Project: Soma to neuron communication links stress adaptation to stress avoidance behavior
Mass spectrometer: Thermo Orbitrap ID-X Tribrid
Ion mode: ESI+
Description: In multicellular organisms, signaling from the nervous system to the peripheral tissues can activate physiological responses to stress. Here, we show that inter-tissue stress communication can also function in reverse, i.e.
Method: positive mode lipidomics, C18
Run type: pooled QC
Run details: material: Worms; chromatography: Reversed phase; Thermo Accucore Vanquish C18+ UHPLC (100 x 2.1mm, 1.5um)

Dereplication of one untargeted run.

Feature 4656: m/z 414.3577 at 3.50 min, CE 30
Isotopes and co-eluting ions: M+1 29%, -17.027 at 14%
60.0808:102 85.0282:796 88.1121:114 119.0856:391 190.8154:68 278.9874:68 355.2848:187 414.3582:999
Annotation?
Level 3: CAR 17:0 | C24H47NO4 | [M+H]+.
Peak assignments: 60.0808: C3H10N+; 85.0282: C4H5O2+; 88.1121: C5H14N+; 119.0856: C9H11+; 414.3582: C24H48NO4+ precursor

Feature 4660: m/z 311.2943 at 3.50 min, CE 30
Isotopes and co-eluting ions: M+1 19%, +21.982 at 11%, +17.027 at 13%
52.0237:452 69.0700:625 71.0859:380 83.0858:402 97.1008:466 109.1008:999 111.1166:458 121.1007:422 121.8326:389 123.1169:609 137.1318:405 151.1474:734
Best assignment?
The ion is C20H39O2+. Confidence 0.99.
Peak assignments: 69.0700: C5H9+; 71.0859: C5H11+; 83.0858: C6H11+; 97.1008: C7H13+; 109.1008: C8H13+; 111.1166: C8H15+; 121.1007: C9H13+ (loss of C11H26O2); 123.1169: C9H15+ (loss of C11H24O2); 137.1318: C10H17+ (loss of C10H22O2); 151.1474: C11H19+ (loss of C9H20O2)

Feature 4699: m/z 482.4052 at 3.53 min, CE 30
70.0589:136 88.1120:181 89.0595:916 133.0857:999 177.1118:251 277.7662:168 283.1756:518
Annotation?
Ion C25H56NO7+, likely [M+NH4]+ of C25H52O7; structure open. Likely class: Organooxygen compounds. Confidence 0.93.
Candidates for C25H52O7 [M+NH4]+, with the chance of each: 0.28 CCCCCCCCCCCCCOCCOCCOCCOCCOCCOCCO; 0.06 CCCCCCCCCCCC(C)OCCOCCOCCOCCOCCOCCO (in silico); 0.66 other

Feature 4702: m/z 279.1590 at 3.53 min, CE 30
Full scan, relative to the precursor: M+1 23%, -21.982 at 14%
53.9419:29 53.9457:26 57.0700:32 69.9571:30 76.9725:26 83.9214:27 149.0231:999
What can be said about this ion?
Ion C16H23O4+, likely [M+H]+ of C16H22O4; structure open. Likely class: Benzene and substituted derivatives. Confidence 0.90.
Peak assignments: 149.0231: C8H5O3+ (loss of C8H18O)
Candidates for C16H22O4 [M+H]+, with the chance of each: 0.29 Diisobutyl phthalate, CC(C)COC(=O)c1ccccc1C(=O)OCC(C)C; 0.12 Dibutyl phthalate, CCCCOC(=O)c1ccccc1C(=O)OCCCC; 0.04 MEHP, CCCCC(CC)COC(=O)c1ccccc1C(=O)O; 0.04 Octyl hydrogen phthalate, CCCCCCCCOC(=O)c1ccccc1C(=O)O; 0.51 other

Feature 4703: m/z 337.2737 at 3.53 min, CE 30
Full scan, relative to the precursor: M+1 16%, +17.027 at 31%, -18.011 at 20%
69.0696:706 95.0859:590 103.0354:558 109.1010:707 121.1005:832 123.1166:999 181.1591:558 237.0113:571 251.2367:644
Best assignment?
The ion is C21H37O3+. May be an in-source fragment. Confidence 0.91.
Peak assignments: 69.0696: C5H9+; 95.0859: C7H11+; 109.1010: C8H13+; 121.1005: C9H13+; 123.1166: C9H15+; 181.1591: C12H21O+ (loss of C9H16O2); 251.2367: C17H31O+ (loss of C4H6O2)

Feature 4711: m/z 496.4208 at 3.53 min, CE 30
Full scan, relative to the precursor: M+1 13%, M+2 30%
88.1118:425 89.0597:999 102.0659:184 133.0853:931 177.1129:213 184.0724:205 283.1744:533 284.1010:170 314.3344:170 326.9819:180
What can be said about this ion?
The ion is C26H58NO7+. Confidence 0.92.
Peak assignments: 283.1744: C12H27O7+

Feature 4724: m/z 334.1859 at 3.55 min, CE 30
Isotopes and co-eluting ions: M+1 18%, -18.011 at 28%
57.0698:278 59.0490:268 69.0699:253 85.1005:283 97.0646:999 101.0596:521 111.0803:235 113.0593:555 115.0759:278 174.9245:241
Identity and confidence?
The ion is C15H28NO7+. Confidence 0.95.
Peak assignments: 57.0698: C4H9+; 59.0490: C3H7O+; 69.0699: C5H9+; 85.1005: C6H13+; 97.0646: C6H9O+; 101.0596: C5H9O2+; 111.0803: C7H11O+; 113.0593: C6H9O2+; 115.0759: C6H11O2+

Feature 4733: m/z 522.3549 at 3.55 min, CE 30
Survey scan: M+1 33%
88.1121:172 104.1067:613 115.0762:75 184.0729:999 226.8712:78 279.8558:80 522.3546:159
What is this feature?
lysophosphatidylcholine; LPC 18:1; C26H52NO7P; [M+H]+.
Peak assignments: 88.1121: C5H14N+; 104.1067: C5H14NO+; 184.0729: C5H15NO4P+; 522.3546: C26H53NO7P+ precursor

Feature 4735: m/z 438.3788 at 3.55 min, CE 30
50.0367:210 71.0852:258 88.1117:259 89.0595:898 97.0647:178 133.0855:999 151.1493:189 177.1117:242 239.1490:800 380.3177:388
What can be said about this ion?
The ion is C23H52NO6+. Likely class: Organooxygen compounds. Confidence 0.96.
Peak assignments: 71.0852: C5H11+; 97.0647: C6H9O+; 239.1490: C10H23O6+ (loss of C13H29N)

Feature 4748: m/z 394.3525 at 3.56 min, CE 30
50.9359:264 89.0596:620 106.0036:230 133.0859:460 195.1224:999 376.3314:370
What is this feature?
Ion C21H48NO5+, likely [M+NH4]+ of C21H44O5; structure open. Confidence 0.93.
Peak assignments: 195.1224: C8H19O5+ (loss of C13H29N)
Candidates for C21H44O5 [M+NH4]+, with the chance of each: 0.13 2-[2-[2-(2-tridecoxyethoxy)ethoxy]ethoxy]ethanol, CCCCCCCCCCCCCOCCOCCOCCOCCO; 0.06 2-[2-[2-(2-tridecan-7-yloxyethoxy)ethoxy]ethoxy]ethanol, CCCCCCC(CCCCCC)OCCOCCOCCOCCO; 0.04 CCCCCCCCCCCC(C)OCCOCCOCCOCCO (in silico); 0.77 other

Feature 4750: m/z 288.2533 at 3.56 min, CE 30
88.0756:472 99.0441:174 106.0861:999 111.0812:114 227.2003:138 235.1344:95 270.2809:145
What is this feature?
Lauryl diethanolamide, CCCCCCCCCCCC(=O)N(CCO)CCO or a close isomer (C16H33NO3, [M+H]+). Confidence 0.96.
Peak assignments: 88.0756: C4H10NO+; 99.0441: C5H7O2+ (loss of C11H27NO); 106.0861: C4H12NO2+ (loss of C12H22O); 111.0812: C7H11O+ (loss of C9H23NO2); 227.2003: C14H27O2+ (loss of C2H7NO)
Candidates for C16H33NO3 [M+H]+, with the chance of each: 0.15 Lauryl diethanolamide, CCCCCCCCCCCC(=O)N(CCO)CCO; 0.85 other

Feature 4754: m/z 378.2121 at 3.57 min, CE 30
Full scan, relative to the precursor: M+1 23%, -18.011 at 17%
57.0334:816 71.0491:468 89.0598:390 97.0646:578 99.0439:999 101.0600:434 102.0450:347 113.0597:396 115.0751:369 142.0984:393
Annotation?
The ion is C17H32NO8+. Confidence 0.98.
Peak assignments: 57.0334: C3H5O+; 71.0491: C4H7O+; 89.0598: C4H9O2+; 97.0646: C6H9O+; 99.0439: C5H7O2+; 101.0600: C5H9O2+; 113.0597: C6H9O2+; 115.0751: C6H11O2+

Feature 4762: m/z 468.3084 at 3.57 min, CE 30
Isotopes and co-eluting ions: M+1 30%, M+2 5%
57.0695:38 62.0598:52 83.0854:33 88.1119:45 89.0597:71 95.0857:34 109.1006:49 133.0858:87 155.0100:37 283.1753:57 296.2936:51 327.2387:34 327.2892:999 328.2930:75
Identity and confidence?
[M+H]+ of LPE 17:0, C22H46NO7P (rule-based lipid annotation).
Peak assignments: 62.0598: C2H8NO+; 88.1119: C5H14N+; 89.0597: C4H9O2+; 109.1006: C8H13+; 133.0858: C6H13O3+; 296.2936: C19H38NO+ (loss of C3H9O6P); 327.2892: C20H39O3+ (loss of C2H8NO4P)

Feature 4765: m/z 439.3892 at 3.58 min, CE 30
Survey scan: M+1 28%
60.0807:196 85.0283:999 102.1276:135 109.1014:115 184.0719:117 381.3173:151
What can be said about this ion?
Ion formula probably C26H51N2O3+. This ion alone may not settle the call. Confidence 0.81.
Peak assignments: 60.0807: C3H10N+; 85.0283: C4H5O2+; 102.1276: C6H16N+; 109.1014: C8H13+

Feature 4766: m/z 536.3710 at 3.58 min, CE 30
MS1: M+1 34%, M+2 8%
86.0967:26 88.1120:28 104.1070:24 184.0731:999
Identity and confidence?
LPC 19:1, C27H54NO7P, [M+H]+; lysophosphatidylcholine by its class-specific fragments.
Peak assignments: 184.0731: C5H15NO4P+

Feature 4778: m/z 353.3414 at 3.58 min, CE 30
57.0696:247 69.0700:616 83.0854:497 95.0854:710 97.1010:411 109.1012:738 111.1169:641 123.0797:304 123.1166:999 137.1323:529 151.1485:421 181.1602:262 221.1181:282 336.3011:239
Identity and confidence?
The ion is C23H45O2+. Confidence 0.99.
Peak assignments: 57.0696: C4H9+; 69.0700: C5H9+; 83.0854: C6H11+; 95.0854: C7H11+; 97.1010: C7H13+; 109.1012: C8H13+; 111.1169: C8H15+; 123.0797: C8H11O+; 123.1166: C9H15+; 137.1323: C10H17+; 151.1485: C11H19+

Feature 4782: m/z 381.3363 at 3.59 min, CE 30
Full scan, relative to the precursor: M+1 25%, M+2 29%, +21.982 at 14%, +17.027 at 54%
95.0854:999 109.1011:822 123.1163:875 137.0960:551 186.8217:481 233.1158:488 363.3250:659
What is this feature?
Ion formula probably C24H45O3+. Confidence 0.83.
Peak assignments: 95.0854: C7H11+; 109.1011: C8H13+; 123.1163: C9H15+; 137.0960: C9H13O+; 363.3250: C24H43O2+ (loss of H2O)

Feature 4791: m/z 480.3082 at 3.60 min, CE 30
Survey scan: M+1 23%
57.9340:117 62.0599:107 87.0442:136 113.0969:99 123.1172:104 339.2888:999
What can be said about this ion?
lysophosphatidylethanolamine; LPE 18:1; C23H46NO7P; [M+H]+.
Peak assignments: 62.0599: C2H8NO+; 87.0442: C4H7O2+; 123.1172: C9H15+; 339.2888: C21H39O3+ (loss of C2H8NO4P)

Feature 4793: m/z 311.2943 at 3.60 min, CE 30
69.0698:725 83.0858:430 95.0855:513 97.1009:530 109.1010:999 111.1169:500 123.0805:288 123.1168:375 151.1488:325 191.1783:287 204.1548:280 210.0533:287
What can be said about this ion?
The ion is C20H39O2+. Confidence 0.98.
Peak assignments: 69.0698: C5H9+; 83.0858: C6H11+; 95.0855: C7H11+; 97.1009: C7H13+; 109.1010: C8H13+; 111.1169: C8H15+; 123.0805: C8H11O+ (loss of C12H28O); 123.1168: C9H15+ (loss of C11H24O2); 151.1488: C11H19+ (loss of C9H20O2)

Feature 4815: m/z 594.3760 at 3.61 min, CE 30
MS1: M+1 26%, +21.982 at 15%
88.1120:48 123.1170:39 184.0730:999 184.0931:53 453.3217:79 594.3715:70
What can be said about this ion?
The ion is C29H57NO9P+. Confidence 0.92.
Peak assignments: 88.1120: C5H14N+; 184.0730: C5H15NO4P+; 594.3715: C29H57NO9P+ precursor
